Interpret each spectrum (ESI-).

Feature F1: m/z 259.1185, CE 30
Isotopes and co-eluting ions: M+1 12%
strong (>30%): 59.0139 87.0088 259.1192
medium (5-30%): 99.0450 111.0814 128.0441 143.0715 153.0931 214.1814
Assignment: Composition C12H19O6-; not identified further. RT = 19.5 min.
Annotated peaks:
59.0139 = C2H3O2-
87.0088 = C3H3O3-
99.0450 = C5H7O2-
111.0814 = C7H11O-
143.0715 = C7H11O3-
153.0931 = C9H13O2-
259.1192 = C12H19O6- precursor

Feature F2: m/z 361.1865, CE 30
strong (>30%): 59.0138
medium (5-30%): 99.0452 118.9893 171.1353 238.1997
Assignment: Composition C17H29O8-; not identified further. RT = 19.5 min.
Annotated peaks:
59.0138 = C2H3O2-
99.0452 = C5H7O2-

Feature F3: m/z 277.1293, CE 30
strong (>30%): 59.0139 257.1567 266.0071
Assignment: Composition C12H21O7-; not identified further. This ion alone may not settle the call. RT = 19.5 min.
Annotated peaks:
59.0139 = C2H3O2-

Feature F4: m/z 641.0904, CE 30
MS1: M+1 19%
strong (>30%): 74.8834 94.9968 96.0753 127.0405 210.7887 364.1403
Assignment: Not annotated. RT = 19.5 min

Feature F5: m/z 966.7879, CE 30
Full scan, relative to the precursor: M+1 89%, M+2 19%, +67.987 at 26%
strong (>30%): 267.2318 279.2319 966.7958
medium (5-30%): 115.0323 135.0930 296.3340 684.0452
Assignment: Not annotated. RT = 19.5 min

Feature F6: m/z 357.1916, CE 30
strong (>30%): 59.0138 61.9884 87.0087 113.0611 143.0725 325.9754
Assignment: Composition C18H29O7-; not identified further. RT = 19.5 min.
Annotated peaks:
59.0138 = C2H3O2-
87.0087 = C3H3O3-
113.0611 = C6H9O2-

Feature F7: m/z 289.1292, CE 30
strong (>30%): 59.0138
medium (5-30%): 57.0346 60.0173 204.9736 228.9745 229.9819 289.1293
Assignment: Composition C13H21O7-; not identified further. This ion alone may not settle the call. RT = 19.5 min.
Annotated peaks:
57.0346 = C3H5O-
59.0138 = C2H3O2-
289.1293 = C13H21O7- precursor

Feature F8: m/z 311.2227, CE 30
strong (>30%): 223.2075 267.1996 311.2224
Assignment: Composition C18H31O4-; not identified further. RT = 19.5 min.
Annotated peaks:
223.2075 = C15H27O-
311.2224 = C18H31O4- precursor

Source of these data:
Source: Caenorhabditis elegans
MS platform: Thermo Orbitrap ID-X Tribrid
Preparation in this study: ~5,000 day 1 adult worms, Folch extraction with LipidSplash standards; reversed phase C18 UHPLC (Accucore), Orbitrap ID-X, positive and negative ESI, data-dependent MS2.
Medium: NGM plates with OP50, 51 mM NaCl
Genotype: osm-8(dr170) mutant
Method: negative mode lipidomics, C18
Time: day 1 adult
Material: whole worms (day 1 adults)
Title: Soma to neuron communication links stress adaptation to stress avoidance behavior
